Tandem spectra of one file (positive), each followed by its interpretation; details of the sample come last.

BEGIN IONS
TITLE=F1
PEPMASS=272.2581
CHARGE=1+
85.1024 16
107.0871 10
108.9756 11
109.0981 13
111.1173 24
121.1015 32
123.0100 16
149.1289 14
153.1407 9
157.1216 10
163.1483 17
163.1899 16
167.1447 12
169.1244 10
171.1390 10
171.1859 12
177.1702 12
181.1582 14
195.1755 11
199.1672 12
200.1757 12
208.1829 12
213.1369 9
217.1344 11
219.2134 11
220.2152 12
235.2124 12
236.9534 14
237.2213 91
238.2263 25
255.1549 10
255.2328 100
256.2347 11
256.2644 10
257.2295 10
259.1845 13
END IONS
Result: Ion formula C16H34NO2+; adduct and structure open. Estimated probability 0.93. Elutes at 445 s.
Candidates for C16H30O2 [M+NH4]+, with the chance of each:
  5-Dodecyldihydro-2(3H)-furanone, CCCCCCCCCCCCC1CCC(=O)O1 (0.07)
  5-hexadecanolide, CCCCCCCCCCCC1CCCC(=O)O1 (0.05)
  none of these (0.88)
Peaks:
  85.1024 C6H13+
  111.1173 C8H15+
  121.1015 C9H13+
  157.1216 C9H17O2+
  171.1390 C10H19O2+
  195.1755 C13H23O+
  199.1672 C12H23O2+
  237.2213 C16H29O+
  255.2328 C16H31O2+

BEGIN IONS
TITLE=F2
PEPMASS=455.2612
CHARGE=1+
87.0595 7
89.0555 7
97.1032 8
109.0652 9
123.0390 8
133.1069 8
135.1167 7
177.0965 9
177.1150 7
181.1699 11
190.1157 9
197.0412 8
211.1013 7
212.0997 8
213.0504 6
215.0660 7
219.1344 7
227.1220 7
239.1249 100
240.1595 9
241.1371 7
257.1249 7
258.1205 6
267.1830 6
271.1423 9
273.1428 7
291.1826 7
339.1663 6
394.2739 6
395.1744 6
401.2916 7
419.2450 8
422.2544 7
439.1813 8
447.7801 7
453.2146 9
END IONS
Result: Ion C22H40NaO8+, likely [2M+Na]+ of C11H20O4; structure open. Another ion of the same compound would help confirm this. Estimated probability 0.93. Elutes at 265 s.
Peaks:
  109.0652 C7H9O+
  135.1167 C10H15+
  197.0412 C7H10NaO5+
  219.1344 C12H20NaO2+
  239.1249 C11H20NaO4+
  257.1249 C9H21O8+
  291.1826 C14H27O6+

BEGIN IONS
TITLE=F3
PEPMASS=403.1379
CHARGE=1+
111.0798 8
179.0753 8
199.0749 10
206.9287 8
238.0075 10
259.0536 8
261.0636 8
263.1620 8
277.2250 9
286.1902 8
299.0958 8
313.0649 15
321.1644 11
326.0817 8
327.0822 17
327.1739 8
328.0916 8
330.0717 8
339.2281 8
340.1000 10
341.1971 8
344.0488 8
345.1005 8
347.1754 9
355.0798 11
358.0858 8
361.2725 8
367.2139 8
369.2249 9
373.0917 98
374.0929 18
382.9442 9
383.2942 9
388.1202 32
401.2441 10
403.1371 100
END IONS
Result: Ion C21H23O8+, likely [M+H]+ of C21H22O8; structure open. Estimated probability 0.90. Elutes at 290 s.
Peaks:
  111.0798 C7H11O+
  199.0749 C13H11O2+
  355.0798 C19H15O7+
  373.0917 C19H17O8+
  403.1371 C21H23O8+ (precursor)

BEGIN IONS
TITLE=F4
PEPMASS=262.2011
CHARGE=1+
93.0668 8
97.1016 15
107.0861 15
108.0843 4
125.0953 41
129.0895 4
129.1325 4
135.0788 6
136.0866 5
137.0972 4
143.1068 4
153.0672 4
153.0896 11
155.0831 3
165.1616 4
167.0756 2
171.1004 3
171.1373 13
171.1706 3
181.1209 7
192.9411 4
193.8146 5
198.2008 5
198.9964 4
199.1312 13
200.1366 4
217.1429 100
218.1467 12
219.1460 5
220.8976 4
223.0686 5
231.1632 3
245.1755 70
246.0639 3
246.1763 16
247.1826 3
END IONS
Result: Ion C13H28NO4+, likely [M+NH4]+ of C13H24O4; structure open. Estimated probability 0.95. Elutes at 349 s.
Candidates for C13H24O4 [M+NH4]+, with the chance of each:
  Diethyl azelate, CCOC(=O)CCCCCCCC(=O)OCC (0.31)
  none of these (0.69)
Peaks:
  97.1016 C7H13+
  107.0861 C8H11+
  125.0953 C8H13O+
  135.0788 C9H11O+
  171.1373 C10H19O2+
  181.1209 C11H17O2+
  199.1312 C11H19O3+
  217.1429 C11H21O4+
  245.1755 C13H25O4+

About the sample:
Species: Homo sapiens
Instrument: maXis
Run details: clinical group: healthy; material: skin swab, Face; method: C18 positive ESI, maXis Q-TOF; treatment: personal products resumed; time: week 9
Project: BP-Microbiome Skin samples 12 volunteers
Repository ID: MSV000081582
